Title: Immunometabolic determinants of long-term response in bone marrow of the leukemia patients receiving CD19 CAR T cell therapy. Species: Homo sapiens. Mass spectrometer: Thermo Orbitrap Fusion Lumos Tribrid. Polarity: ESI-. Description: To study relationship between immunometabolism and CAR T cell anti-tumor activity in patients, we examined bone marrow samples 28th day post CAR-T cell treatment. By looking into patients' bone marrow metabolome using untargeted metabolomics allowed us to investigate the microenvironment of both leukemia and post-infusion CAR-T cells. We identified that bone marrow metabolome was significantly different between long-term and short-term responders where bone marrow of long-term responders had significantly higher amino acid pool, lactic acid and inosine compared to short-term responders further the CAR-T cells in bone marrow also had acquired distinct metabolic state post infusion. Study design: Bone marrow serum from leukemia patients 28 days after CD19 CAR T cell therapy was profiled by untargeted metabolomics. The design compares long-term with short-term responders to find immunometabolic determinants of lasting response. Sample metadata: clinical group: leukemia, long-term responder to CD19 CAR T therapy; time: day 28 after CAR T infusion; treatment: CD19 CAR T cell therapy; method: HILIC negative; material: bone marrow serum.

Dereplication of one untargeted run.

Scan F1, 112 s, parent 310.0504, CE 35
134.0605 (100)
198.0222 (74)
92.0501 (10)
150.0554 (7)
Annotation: C12H12N3O5S-; most likely C12H13N3O5S as [M-H]-. No structure assigned. Likely class: Benzene and substituted derivatives.
Peaks: m/z 92.0501 C6H6N-; m/z 134.0605 C8H8NO-; m/z 150.0554 C8H8NO2-; m/z 198.0222 C8H8NO3S-
Possible structures for C12H13N3O5S [M-H]- (probability): N4-acetyl-5-hydroxysulfamethoxazole*, CC(=O)Nc1ccc(S(=O)(=O)Nc2cc(CO)on2)cc1: 0.32; COc1cc(NS(=O)(=O)c2ccc(NC(C)=O)cc2)no1 (in silico): 0.03; not listed: 0.65

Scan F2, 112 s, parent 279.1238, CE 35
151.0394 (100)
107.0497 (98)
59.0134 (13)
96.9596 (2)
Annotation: C15H19O5-; most likely C15H20O5 as [M-H]-. No structure assigned. Likely class: Benzene and substituted derivatives.
Peaks: m/z 59.0134 C2H3O2-; m/z 107.0497 C7H7O-; m/z 151.0394 C8H7O3-
Possible structures for C15H20O5 [M-H]- (probability): 3-(4-carboxy-4-methylpentoxy)-4-methylbenzoic acid, Cc1ccc(C(=O)O)cc1OCCCC(C)(C)C(=O)O: 0.28; not listed: 0.72

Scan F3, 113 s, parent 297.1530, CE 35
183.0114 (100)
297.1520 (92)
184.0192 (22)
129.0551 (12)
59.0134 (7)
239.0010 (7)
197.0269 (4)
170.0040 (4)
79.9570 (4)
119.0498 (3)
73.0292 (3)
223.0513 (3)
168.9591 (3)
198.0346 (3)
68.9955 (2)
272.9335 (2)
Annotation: C16H25O3S-; most likely C16H26O3S as [M-H]-. No structure assigned. Likely class: Benzene and substituted derivatives.
Peaks: m/z 59.0134 C2H3O2-; m/z 129.0551 C6H9O3-; m/z 183.0114 C8H7O3S-; m/z 184.0192 C8H8O3S-•; m/z 197.0269 C9H9O3S-; m/z 297.1520 precursor
Possible structures for C16H26O3S [M-H]- (probability): 4-decan-3-ylbenzenesulfonic acid, CCCCCCCC(CC)c1ccc(S(=O)(=O)O)cc1: 0.11; 4-decan-2-ylbenzenesulfonic acid, CCCCCCCCC(C)c1ccc(S(=O)(=O)O)cc1: 0.07; 4-decylbenzenesulfonic acid, CCCCCCCCCCc1ccc(S(=O)(=O)O)cc1: 0.05; 4-decan-5-ylbenzenesulfonic acid, CCCCCC(CCCC)c1ccc(S(=O)(=O)O)cc1: 0.04; C10-LAS, CCCCCCC(CCC)c1ccc(S(=O)(=O)O)cc1: 0.04; not listed: 0.69

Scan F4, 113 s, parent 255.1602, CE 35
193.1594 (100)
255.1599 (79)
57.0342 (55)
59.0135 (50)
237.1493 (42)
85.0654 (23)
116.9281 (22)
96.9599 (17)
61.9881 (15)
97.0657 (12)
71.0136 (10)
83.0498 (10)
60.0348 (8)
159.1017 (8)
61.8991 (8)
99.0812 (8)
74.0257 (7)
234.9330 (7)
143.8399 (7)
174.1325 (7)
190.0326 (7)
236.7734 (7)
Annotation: The ion is C14H23O4-.
Peaks: m/z 57.0342 C3H5O-; m/z 59.0135 C2H3O2-; m/z 71.0136 C3H3O2-; m/z 83.0498 C5H7O-; m/z 85.0654 C5H9O-; m/z 97.0657 C6H9O-; m/z 99.0812 C6H11O-; m/z 159.1017 C8H15O3-; m/z 193.1594 C13H21O-; m/z 237.1493 C14H21O3-; m/z 255.1599 precursor

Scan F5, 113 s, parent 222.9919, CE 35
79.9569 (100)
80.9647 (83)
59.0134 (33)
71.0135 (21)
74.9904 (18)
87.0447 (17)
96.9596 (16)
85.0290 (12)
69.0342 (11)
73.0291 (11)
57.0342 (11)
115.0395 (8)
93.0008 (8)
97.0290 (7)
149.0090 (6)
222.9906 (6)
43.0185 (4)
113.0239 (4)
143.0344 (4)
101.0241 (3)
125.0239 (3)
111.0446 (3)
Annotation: C6H7O7S-; most likely C6H8O7S as [M-H]-. No structure assigned.
Peaks: m/z 43.0185 C2H3O-; m/z 57.0342 C3H5O-; m/z 59.0134 C2H3O2-; m/z 69.0342 C4H5O-; m/z 71.0135 C3H3O2-; m/z 73.0291 C3H5O2-; m/z 74.9904 C2H3OS-; m/z 80.9647 HO3S-; m/z 85.0290 C4H5O2-; m/z 87.0447 C4H7O2-; m/z 93.0008 C2H5O2S-; m/z 96.9596 HO4S-; m/z 97.0290 C5H5O2-; m/z 113.0239 C5H5O3-; m/z 115.0395 C5H7O3-; m/z 149.0090 C4H5O6-; m/z 222.9906 precursor

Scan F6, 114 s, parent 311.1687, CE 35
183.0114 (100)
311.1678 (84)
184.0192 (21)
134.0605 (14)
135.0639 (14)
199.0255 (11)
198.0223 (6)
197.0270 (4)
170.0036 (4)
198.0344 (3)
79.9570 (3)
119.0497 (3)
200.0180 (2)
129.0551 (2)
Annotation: C17H27O3S-; most likely C17H28O3S as [M-H]-. No structure assigned. Likely class: Benzene and substituted derivatives.
Peaks: m/z 183.0114 C8H7O3S-; m/z 184.0192 C8H8O3S-•; m/z 197.0270 C9H9O3S-; m/z 311.1678 precursor
Possible structures for C17H28O3S [M-H]- (probability): 4-undecan-2-ylbenzenesulfonic acid, CCCCCCCCCC(C)c1ccc(S(=O)(=O)O)cc1: 0.05; 4-undecan-3-ylbenzenesulfonic acid, CCCCCCCCC(CC)c1ccc(S(=O)(=O)O)cc1: 0.05; 4-undecan-6-ylbenzenesulfonic acid, CCCCCC(CCCCC)c1ccc(S(=O)(=O)O)cc1: 0.03; not listed: 0.87

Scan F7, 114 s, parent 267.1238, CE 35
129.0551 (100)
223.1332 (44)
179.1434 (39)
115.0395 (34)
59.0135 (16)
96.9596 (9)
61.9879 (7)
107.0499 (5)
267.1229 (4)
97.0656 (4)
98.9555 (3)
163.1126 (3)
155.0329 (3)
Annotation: C14H19O5-; most likely C14H20O5 as [M-H]-. No structure assigned.
Peaks: m/z 59.0135 C2H3O2-; m/z 97.0656 C6H9O-; m/z 107.0499 C7H7O-; m/z 115.0395 C5H7O3-; m/z 129.0551 C6H9O3-; m/z 179.1434 C12H19O-; m/z 223.1332 C13H19O3-; m/z 267.1229 precursor
Possible structures for C14H20O5 [M-H]- (probability): CCCCCc1oc(CCC(=O)O)c(C(=O)O)c1C: 0.43; 2-(2-carboxyethyl)-4,5-dipropylfuran-3-carboxylic acid, CCCc1oc(CCC(=O)O)c(C(=O)O)c1CCC: 0.04; not listed: 0.53

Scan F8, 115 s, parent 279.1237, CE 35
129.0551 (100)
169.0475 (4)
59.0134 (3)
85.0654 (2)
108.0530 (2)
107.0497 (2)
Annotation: The ion is C15H19O5-.
Peaks: m/z 129.0551 C6H9O3-

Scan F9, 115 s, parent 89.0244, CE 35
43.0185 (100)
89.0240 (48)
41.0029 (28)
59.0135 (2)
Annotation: The ion is C3H5O3-.
Peaks: m/z 41.0029 C2HO-; m/z 43.0185 C2H3O-; m/z 89.0240 precursor

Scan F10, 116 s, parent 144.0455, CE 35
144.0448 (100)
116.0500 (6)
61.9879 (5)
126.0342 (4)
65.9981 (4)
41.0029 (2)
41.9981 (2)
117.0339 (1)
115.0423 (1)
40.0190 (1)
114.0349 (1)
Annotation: The ion is C9H6NO-.
Peaks: m/z 40.0190 C2H2N-; m/z 41.0029 C2HO-; m/z 41.9981 CNO-; m/z 65.9981 C3NO-; m/z 115.0423 C8H5N-•; m/z 116.0500 C8H6N-; m/z 117.0339 C8H5O-; m/z 144.0448 precursor

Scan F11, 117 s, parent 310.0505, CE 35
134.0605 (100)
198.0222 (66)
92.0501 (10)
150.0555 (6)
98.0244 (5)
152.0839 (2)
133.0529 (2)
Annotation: C12H12N3O5S-; most likely C12H13N3O5S as [M-H]-. No structure assigned. Likely class: Benzene and substituted derivatives.
Peaks: m/z 92.0501 C6H6N-; m/z 98.0244 C4H4NO2-; m/z 134.0605 C8H8NO-; m/z 150.0555 C8H8NO2-; m/z 198.0222 C8H8NO3S-
Possible structures for C12H13N3O5S [M-H]- (probability): N4-acetyl-5-hydroxysulfamethoxazole*, CC(=O)Nc1ccc(S(=O)(=O)Nc2cc(CO)on2)cc1: 0.32; COc1cc(NS(=O)(=O)c2ccc(NC(C)=O)cc2)no1 (in silico): 0.03; not listed: 0.65

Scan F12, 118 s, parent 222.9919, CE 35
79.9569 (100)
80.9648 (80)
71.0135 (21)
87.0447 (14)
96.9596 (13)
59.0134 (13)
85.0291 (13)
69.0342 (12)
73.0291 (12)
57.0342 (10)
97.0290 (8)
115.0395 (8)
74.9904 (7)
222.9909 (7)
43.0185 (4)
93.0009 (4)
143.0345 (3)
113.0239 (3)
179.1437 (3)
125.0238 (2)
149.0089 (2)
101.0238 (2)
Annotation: C6H7O7S-; most likely C6H8O7S as [M-H]-. No structure assigned.
Peaks: m/z 43.0185 C2H3O-; m/z 57.0342 C3H5O-; m/z 59.0134 C2H3O2-; m/z 69.0342 C4H5O-; m/z 71.0135 C3H3O2-; m/z 73.0291 C3H5O2-; m/z 74.9904 C2H3OS-; m/z 80.9648 HO3S-; m/z 85.0291 C4H5O2-; m/z 87.0447 C4H7O2-; m/z 96.9596 HO4S-; m/z 97.0290 C5H5O2-; m/z 115.0395 C5H7O3-; m/z 222.9909 precursor

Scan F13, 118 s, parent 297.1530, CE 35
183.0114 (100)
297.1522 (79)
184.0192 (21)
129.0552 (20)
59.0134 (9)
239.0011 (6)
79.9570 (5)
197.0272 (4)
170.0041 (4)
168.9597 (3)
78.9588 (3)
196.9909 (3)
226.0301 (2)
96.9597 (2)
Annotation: C16H25O3S-; most likely C16H26O3S as [M-H]-. No structure assigned. Likely class: Benzene and substituted derivatives.
Peaks: m/z 59.0134 C2H3O2-; m/z 129.0552 C6H9O3-; m/z 183.0114 C8H7O3S-; m/z 184.0192 C8H8O3S-•; m/z 297.1522 precursor
Possible structures for C16H26O3S [M-H]- (probability): 4-decan-3-ylbenzenesulfonic acid, CCCCCCCC(CC)c1ccc(S(=O)(=O)O)cc1: 0.11; 4-decan-2-ylbenzenesulfonic acid, CCCCCCCCC(C)c1ccc(S(=O)(=O)O)cc1: 0.07; 4-decylbenzenesulfonic acid, CCCCCCCCCCc1ccc(S(=O)(=O)O)cc1: 0.05; 4-decan-5-ylbenzenesulfonic acid, CCCCCC(CCCC)c1ccc(S(=O)(=O)O)cc1: 0.04; C10-LAS, CCCCCCC(CCC)c1ccc(S(=O)(=O)O)cc1: 0.04; not listed: 0.69

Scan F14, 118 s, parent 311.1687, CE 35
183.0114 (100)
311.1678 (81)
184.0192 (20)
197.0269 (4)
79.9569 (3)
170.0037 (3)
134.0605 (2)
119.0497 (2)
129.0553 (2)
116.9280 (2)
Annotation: C17H27O3S-; most likely C17H28O3S as [M-H]-. No structure assigned. Likely class: Benzene and substituted derivatives.
Peaks: m/z 183.0114 C8H7O3S-; m/z 184.0192 C8H8O3S-•; m/z 311.1678 precursor
Possible structures for C17H28O3S [M-H]- (probability): 4-undecan-3-ylbenzenesulfonic acid, CCCCCCCCC(CC)c1ccc(S(=O)(=O)O)cc1: 0.13; 4-undecan-6-ylbenzenesulfonic acid, CCCCCC(CCCCC)c1ccc(S(=O)(=O)O)cc1: 0.11; C11-LAS, CCCCCCC(CCCC)c1ccc(S(=O)(=O)O)cc1: 0.07; 4-undecan-2-ylbenzenesulfonic acid, CCCCCCCCCC(C)c1ccc(S(=O)(=O)O)cc1: 0.07; not listed: 0.62

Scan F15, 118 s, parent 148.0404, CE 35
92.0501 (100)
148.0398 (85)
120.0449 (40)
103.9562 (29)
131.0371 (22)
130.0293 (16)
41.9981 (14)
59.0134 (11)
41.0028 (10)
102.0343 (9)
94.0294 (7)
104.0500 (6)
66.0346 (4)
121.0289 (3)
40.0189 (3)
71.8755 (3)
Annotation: The ion is C8H6NO2-. Likely class: Indoles and derivatives.
Peaks: m/z 41.0028 C2HO-; m/z 41.9981 CNO-; m/z 59.0134 C2H3O2-; m/z 66.0346 C4H4N-; m/z 92.0501 C6H6N-; m/z 94.0294 C5H4NO-; m/z 102.0343 C7H4N-; m/z 104.0500 C7H6N-; m/z 120.0449 C7H6NO-; m/z 131.0371 C8H5NO-•; m/z 148.0398 precursor

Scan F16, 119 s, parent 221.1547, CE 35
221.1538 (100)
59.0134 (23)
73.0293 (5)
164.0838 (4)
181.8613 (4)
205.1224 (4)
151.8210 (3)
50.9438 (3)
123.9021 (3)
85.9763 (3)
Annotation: C14H21O2-; most likely C14H22O2 as [M-H]-. No structure assigned. Likely class: Benzene and substituted derivatives.
Peaks: m/z 59.0134 C2H3O2-; m/z 73.0293 C3H5O2-; m/z 164.0838 C10H12O2-•; m/z 205.1224 C13H17O2-; m/z 221.1538 precursor
Possible structures for C14H22O2 [M-H]- (probability): 2,5-Di-tert-butylhydroquinone, CC(C)(C)c1cc(O)c(C(C)(C)C)cc1O: 0.41; 2,6-Di-tert-butylhydroquinone, CC(C)(C)c1cc(O)cc(C(C)(C)C)c1O: 0.28; 3,5-ditert-butylbenzene-1,2-diol, CC(C)(C)c1cc(O)c(O)c(C(C)(C)C)c1: 0.03; not listed: 0.28

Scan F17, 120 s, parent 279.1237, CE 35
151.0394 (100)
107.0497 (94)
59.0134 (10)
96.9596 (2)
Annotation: C15H19O5-; most likely C15H20O5 as [M-H]-. No structure assigned. Likely class: Benzene and substituted derivatives.
Peaks: m/z 59.0134 C2H3O2-; m/z 107.0497 C7H7O-; m/z 151.0394 C8H7O3-
Possible structures for C15H20O5 [M-H]- (probability): 3-(4-carboxy-4-methylpentoxy)-4-methylbenzoic acid, Cc1ccc(C(=O)O)cc1OCCCC(C)(C)C(=O)O: 0.28; not listed: 0.72

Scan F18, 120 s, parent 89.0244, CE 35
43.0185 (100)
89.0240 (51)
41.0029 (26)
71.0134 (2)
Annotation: The ion is C3H5O3-.
Peaks: m/z 41.0029 C2HO-; m/z 43.0185 C2H3O-; m/z 89.0240 precursor

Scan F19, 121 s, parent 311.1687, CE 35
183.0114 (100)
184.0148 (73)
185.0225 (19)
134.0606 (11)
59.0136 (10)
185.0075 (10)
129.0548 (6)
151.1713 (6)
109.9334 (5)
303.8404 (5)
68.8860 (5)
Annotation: C17H27O3S-; most likely C17H28O3S as [M-H]-. No structure assigned. Likely class: Benzene and substituted derivatives.
Peaks: m/z 59.0136 C2H3O2-; m/z 129.0548 C6H9O3-; m/z 183.0114 C8H7O3S-
Possible structures for C17H28O3S [M-H]- (probability): 4-undecan-3-ylbenzenesulfonic acid, CCCCCCCCC(CC)c1ccc(S(=O)(=O)O)cc1: 0.08; 4-undecylbenzenesulfonic acid, CCCCCCCCCCCc1ccc(S(=O)(=O)O)cc1: 0.06; C11-LAS, CCCCCCC(CCCC)c1ccc(S(=O)(=O)O)cc1: 0.04; 4-undecan-2-ylbenzenesulfonic acid, CCCCCCCCCC(C)c1ccc(S(=O)(=O)O)cc1: 0.04; 4-undecan-4-ylbenzenesulfonic acid, CCCCCCCC(CCC)c1ccc(S(=O)(=O)O)cc1 (in silico): 0.03; not listed: 0.75

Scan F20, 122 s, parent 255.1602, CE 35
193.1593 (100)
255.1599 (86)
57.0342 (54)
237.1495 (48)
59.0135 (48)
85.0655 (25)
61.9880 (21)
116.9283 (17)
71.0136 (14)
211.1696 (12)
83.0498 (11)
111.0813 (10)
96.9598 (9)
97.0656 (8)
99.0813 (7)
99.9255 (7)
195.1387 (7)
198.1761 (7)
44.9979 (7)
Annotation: The ion is C14H23O4-.
Peaks: m/z 44.9979 CHO2-; m/z 57.0342 C3H5O-; m/z 59.0135 C2H3O2-; m/z 71.0136 C3H3O2-; m/z 83.0498 C5H7O-; m/z 85.0655 C5H9O-; m/z 97.0656 C6H9O-; m/z 99.0813 C6H11O-; m/z 111.0813 C7H11O-; m/z 193.1593 C13H21O-; m/z 195.1387 C12H19O2-; m/z 211.1696 C13H23O2-; m/z 255.1599 precursor
